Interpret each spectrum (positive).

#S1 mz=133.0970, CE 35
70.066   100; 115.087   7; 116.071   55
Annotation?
The ion is C5H13N2O2+. Class: Carboxylic acids and derivatives. May be an in-source fragment. Estimated probability 1.00. Retention time: 14.6 min.
Peaks: 116.071 C5H10NO2+ (NH3 lost) | 115.087 C5H11N2O+ (H2O lost) | 70.066 C4H8N+ (CH5NO2 lost)

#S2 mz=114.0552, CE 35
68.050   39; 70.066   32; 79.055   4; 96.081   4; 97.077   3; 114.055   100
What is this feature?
Likely formula C5H7NO2 ([M+H]+, ion C5H8NO2+). Estimated probability 0.98. Retention time: 14.7 min.
Peaks: 114.055 precursor | 70.066 C4H8N+ (CO2 lost) | 68.050 C4H6N+ (CH2O2 lost)
Chance of each structure for C5H7NO2 [M+H]+: 3,4-Dihydro-2H-pyrrole-5-carboxylic acid, O=C(O)C1=NCCC1 (43%) | none of these (57%)

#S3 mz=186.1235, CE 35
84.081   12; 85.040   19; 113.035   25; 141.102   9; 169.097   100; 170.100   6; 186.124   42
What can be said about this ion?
Unassigned. Retention time: 14.7 min.

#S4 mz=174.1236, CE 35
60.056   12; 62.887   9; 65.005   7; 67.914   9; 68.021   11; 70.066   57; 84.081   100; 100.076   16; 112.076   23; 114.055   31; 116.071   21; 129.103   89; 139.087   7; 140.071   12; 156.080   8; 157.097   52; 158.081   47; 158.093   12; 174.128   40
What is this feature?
The ion is C7H16N3O2+. Estimated probability 1.00. Retention time: 14.8 min.
Peaks: 158.093 C6H12N3O2+ (CH4 lost) | 157.097 C7H13N2O2+ (NH3 lost) | 139.087 C7H11N2O+ (H2O + NH3 lost) | 129.103 C6H13N2O+ (CH3NO lost) | 116.071 C5H10NO2+ (C2H6N2 lost) | 114.055 C5H8NO2+ (C2H8N2 lost) | 112.076 C6H10NO+ (CH6N2O lost) | 100.076 C5H10NO+ (C2H6N2O lost) | 84.081 C5H10N+ (C2H6N2O2 lost) | 70.066 C4H8N+

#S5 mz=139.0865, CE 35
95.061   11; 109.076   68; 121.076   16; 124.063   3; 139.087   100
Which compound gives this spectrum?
The ion is C7H11N2O+. Estimated probability 0.99. Retention time: 14.8 min.
Peaks: 139.087 precursor | 121.076 C7H9N2+ (H2O lost) | 109.076 C6H9N2+ (CH2O lost) | 95.061 C5H7N2+ (C2H4O lost)

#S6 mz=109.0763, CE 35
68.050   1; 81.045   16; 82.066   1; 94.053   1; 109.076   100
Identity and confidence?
The ion is C6H9N2+. Estimated probability 1.00. Retention time: 14.9 min.
Peaks: 109.076 precursor | 82.066 C5H8N+ (HCN lost) | 81.045 C4H5N2+ (C2H4 lost) | 68.050 C4H6N+ (C2H3N lost)

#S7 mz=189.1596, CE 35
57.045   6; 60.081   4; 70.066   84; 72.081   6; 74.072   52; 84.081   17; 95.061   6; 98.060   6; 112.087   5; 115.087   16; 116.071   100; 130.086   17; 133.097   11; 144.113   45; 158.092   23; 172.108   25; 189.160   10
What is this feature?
The ion is C9H21N2O2+. Estimated probability 0.99. Retention time: 14.9 min.
Peaks: 189.160 precursor | 133.097 C5H13N2O2+ (C4H8 lost) | 130.086 C6H12NO2+ (C3H9N lost) | 116.071 C5H10NO2+ (C4H11N lost) | 115.087 C5H11N2O+ (C4H10O lost) | 98.060 C5H8NO+ (C4H13NO lost) | 95.061 C5H7N2+ (C4H14O2 lost) | 84.081 C5H10N+ | 72.081 C4H10N+ | 70.066 C4H8N+ | 60.081 C3H10N+ | 57.045 C2H5N2+

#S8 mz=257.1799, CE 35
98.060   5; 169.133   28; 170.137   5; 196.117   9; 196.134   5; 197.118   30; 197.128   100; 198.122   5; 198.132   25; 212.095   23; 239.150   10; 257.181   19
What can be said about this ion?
Not annotated. Retention time: 15.0 min.

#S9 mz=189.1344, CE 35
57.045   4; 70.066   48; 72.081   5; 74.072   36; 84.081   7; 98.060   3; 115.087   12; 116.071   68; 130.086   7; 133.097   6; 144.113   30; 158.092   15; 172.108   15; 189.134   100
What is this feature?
C7H16N4O2, seen as [M+H]+. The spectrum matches Targinine, N(CCCC(N)C(=O)O)C(=N)NC (MSI level 2). Retention time: 15.1 min.
Peaks: 189.134 precursor | 172.108 C7H14N3O2+ (NH3 lost) | 158.092 C6H12N3O2+ (CH5N lost) | 144.113 C6H14N3O+ (CH3NO lost) | 133.097 C5H13N2O2+ (C2H4N2 lost) | 116.071 C5H10NO2+ (C2H7N3 lost) | 115.087 C5H11N2O+ (C2H6N2O lost) | 72.081 C4H10N+ | 70.066 C4H8N+ | 57.045 C2H5N2+

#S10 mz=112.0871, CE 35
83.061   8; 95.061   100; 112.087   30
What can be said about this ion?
Best structure, with high confidence: Histamine, NCCc1c[nH]cn1 (C5H9N3, [M+H]+). Class: Organonitrogen compounds. Estimated probability 0.97. Retention time: 15.1 min.
Peaks: 112.087 precursor | 95.061 C5H7N2+ (NH3 lost) | 83.061 C4H7N2+ (CH3N lost)
Chance of each structure for C5H9N3 [M+H]+: Histamine, NCCc1c[nH]cn1 (97%) | none of these (3%)

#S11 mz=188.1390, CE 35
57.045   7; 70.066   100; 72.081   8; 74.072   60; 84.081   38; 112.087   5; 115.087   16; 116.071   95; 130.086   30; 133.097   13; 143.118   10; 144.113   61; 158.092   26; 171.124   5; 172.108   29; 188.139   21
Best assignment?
Likely formula C8H17N3O2 ([M+H]+, ion C8H18N3O2+). Estimated probability 0.95. Retention time: 15.1 min.
Peaks: 188.139 precursor | 172.108 C7H14N3O2+ (CH4 lost) | 158.092 C6H12N3O2+ (C2H6 lost) | 144.113 C6H14N3O+ (C2H4O lost) | 143.118 C7H15N2O+ (CH3NO lost) | 133.097 C5H13N2O2+ (C3H5N lost) | 130.086 C6H12NO2+ (C2H6N2 lost) | 116.071 C5H10NO2+ (C3H8N2 lost) | 115.087 C5H11N2O+ (C3H7NO lost) | 112.087 C5H10N3+ (C3H8O2 lost) | 84.081 C5H10N+ | 72.081 C4H10N+ | 70.066 C4H8N+ | 57.045 C2H5N2+

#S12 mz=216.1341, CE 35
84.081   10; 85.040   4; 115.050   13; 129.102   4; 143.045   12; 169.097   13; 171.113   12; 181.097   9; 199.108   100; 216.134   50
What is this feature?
The ion is C9H18N3O3+. Estimated probability 0.99. Retention time: 15.1 min.
Peaks: 216.134 precursor | 199.108 C9H15N2O3+ (NH3 lost) | 181.097 C9H13N2O2+ (H2O + NH3 lost) | 171.113 C8H15N2O2+ (CH3NO lost) | 169.097 C8H13N2O2+ (CH5NO lost) | 143.045 C5H7N2O3+ (C4H11N lost) | 129.102 C6H13N2O+ (C3H5NO2 lost) | 115.050 C4H7N2O2+ | 85.040 C3H5N2O+ | 84.081 C5H10N+

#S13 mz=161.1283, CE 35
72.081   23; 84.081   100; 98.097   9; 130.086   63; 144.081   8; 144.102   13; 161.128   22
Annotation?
Level 2: N-Methyllysine | C7H16N2O2 | [M+H]+ | N(C)CCCCC(N)C(=O)O. Retention time: 15.2 min.
Peaks: 161.128 precursor | 144.102 C7H14NO2+ (NH3 lost) | 130.086 C6H12NO2+ (CH5N lost) | 98.097 C6H12N+ (CH5NO2 lost) | 84.081 C5H10N+ (C2H7NO2 lost)

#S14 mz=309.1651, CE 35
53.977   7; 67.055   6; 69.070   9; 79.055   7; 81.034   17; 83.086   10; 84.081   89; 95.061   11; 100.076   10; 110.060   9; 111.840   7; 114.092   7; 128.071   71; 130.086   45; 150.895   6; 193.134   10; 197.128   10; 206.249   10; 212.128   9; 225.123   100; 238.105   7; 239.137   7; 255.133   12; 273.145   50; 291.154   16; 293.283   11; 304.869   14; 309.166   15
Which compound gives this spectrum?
C12H24N2O7, [M+H]+: fructosyl-lysine or an isomer (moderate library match). NC(CCCCNCC(=O)C(O)C(O)C(O)CO)C(=O)O. Retention time: 15.2 min.
Peaks: 309.166 precursor | 273.145 C12H21N2O5+ (2 H2O lost) | 225.123 C11H17N2O3+ (CH8O4 lost) | 212.128 C11H18NO3+ (CH7NO4 lost) | 193.134 C11H17N2O+ | 130.086 C6H12NO2+ | 128.071 C6H10NO2+ | 110.060 C6H8NO+ | 84.081 C5H10N+ | 81.034 C5H5O+

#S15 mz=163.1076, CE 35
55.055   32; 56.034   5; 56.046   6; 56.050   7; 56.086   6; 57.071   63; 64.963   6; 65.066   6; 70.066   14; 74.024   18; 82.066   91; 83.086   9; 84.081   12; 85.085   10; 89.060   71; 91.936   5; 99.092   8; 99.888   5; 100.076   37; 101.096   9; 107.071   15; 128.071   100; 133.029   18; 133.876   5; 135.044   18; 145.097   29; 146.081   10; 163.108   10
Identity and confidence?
Likely formula C6H14N2O3 ([M+H]+, ion C6H15N2O3+). Estimated probability 0.99. Retention time: 15.3 min.
Peaks: 163.108 precursor | 146.081 C6H12NO3+ (NH3 lost) | 145.097 C6H13N2O2+ (H2O lost) | 128.071 C6H10NO2+ (H2O + NH3 lost) | 107.071 C4H11O3+ (C2H4N2 lost) | 100.076 C5H10NO+ (CH5NO2 lost) | 99.092 C5H11N2+ (CH2O2 + H2O lost) | 89.060 C4H9O2+ (C2H6N2O lost) | 84.081 C5H10N+ (CH5NO3 lost) | 82.066 C5H8N+ (CH7NO3 lost) | 74.024 C2H4NO2+ (C4H11NO lost) | 70.066 C4H8N+ (C2H7NO3 lost) | 57.071 C4H9+ | 56.050 C3H6N+ | 55.055 C4H7+
Chance of each structure for C6H14N2O3 [M+H]+: 5-hydroxylysine, NCC(O)CCC(N)C(=O)O (44%) | 2,6-diamino-6-hydroxyhexanoic acid, NC(O)CCCC(N)C(=O)O (13%) | 4-hydroxylysine, NCCC(O)CC(N)C(=O)O (5%) | none of these (38%)

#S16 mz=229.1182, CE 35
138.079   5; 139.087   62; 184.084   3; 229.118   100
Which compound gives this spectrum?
The ion is C10H17N2O4+. Estimated probability 0.99. Retention time: 15.4 min.
Peaks: 229.118 precursor | 139.087 C7H11N2O+ (C3H6O3 lost)

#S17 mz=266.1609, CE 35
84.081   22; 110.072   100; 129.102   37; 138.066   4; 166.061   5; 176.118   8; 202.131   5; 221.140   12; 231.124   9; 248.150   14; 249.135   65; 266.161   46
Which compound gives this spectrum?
Likely formula C12H19N5O2 ([M+H]+, ion C12H20N5O2+). Estimated probability 0.76. Retention time: 15.4 min.
Peaks: 266.161 precursor | 249.135 C12H17N4O2+ (NH3 lost) | 248.150 C12H18N5O+ (H2O lost) | 231.124 C12H15N4O+ (H2O + NH3 lost) | 202.131 C7H16N5O2+ (C5H4 lost) | 176.118 C10H14N3+ (C2H6N2O2 lost) | 166.061 C7H8N3O2+ | 138.066 C6H8N3O+ | 129.102 C6H13N2O+ | 110.072 C5H8N3+ | 84.081 C5H10N+
Chance of each structure for C12H19N5O2 [M+H]+: NCCCCC1NC(=O)C(Cc2cnc[nH]2)NC1=O (in silico) (15%) | none of these (85%)

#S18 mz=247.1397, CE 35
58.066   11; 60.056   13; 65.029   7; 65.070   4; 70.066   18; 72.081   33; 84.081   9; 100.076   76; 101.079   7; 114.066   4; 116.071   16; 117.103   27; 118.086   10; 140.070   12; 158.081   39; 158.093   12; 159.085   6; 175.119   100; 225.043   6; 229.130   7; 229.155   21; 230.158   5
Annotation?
Likely formula C9H18N4O4 ([M+H]+, ion C9H19N4O4+). Class: Carboxylic acids and derivatives. Estimated probability 0.82. Retention time: 15.4 min.
Peaks: 229.130 C9H17N4O3+ (H2O lost) | 175.119 C6H15N4O2+ (C3H4O2 lost) | 158.093 C6H12N3O2+ (C3H7NO2 lost) | 158.081 C7H12NO3+ (C2H7N3O lost) | 140.070 C7H10NO2+ | 118.086 C5H12NO2+ | 117.103 C5H13N2O+ | 116.071 C5H10NO2+ | 114.066 C4H8N3O+ | 100.076 C5H10NO+ | 84.081 C5H10N+ | 72.081 C4H10N+ | 70.066 C4H8N+ | 58.066 C3H8N+

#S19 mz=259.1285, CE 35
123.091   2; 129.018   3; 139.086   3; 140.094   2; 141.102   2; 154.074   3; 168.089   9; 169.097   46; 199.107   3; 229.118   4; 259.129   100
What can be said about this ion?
The ion is C11H19N2O5+. Estimated probability 0.95. Retention time: 15.4 min.
Peaks: 259.129 precursor | 229.118 C10H17N2O4+ (CH2O lost) | 199.107 C9H15N2O3+ (C2H4O2 lost) | 169.097 C8H13N2O2+ (C3H6O3 lost) | 168.089 C8H12N2O2+• | 141.102 C7H13N2O+ | 139.086 C7H11N2O+ | 129.018 C5H5O4+ | 123.091 C7H11N2+

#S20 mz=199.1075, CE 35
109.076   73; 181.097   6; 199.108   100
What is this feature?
The ion is C9H15N2O3+. Estimated probability 0.99. Retention time: 15.5 min.
Peaks: 199.108 precursor | 181.097 C9H13N2O2+ (H2O lost) | 109.076 C6H9N2+ (C3H6O3 lost)

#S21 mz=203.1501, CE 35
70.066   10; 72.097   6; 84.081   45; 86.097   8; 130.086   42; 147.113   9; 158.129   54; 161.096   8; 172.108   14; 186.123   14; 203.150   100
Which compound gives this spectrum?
Likely formula C8H18N4O2 ([M+H]+, ion C8H19N4O2+). Class: Carboxylic acids and derivatives. Estimated probability 0.71. Retention time: 15.6 min.
Peaks: 203.150 precursor | 186.123 C8H16N3O2+ (NH3 lost) | 172.108 C7H14N3O2+ (CH5N lost) | 158.129 C7H16N3O+ (CH3NO lost) | 147.113 C6H15N2O2+ (C2H4N2 lost) | 130.086 C6H12NO2+ (C2H7N3 lost) | 86.097 C5H12N+ | 84.081 C5H10N+ | 70.066 C4H8N+

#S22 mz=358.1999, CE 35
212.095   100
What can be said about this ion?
Unassigned. Retention time: 15.6 min.

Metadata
Organism or sample type: Bacteroides fragilis
Mass spectrometer: Thermo Q-Exactive HF
Treatment: 13C-labelled inulin tracer
Time: 24 h
Material: microbial cells
Strain: ATCC 25285
Method: HILIC-HRMS
Dataset: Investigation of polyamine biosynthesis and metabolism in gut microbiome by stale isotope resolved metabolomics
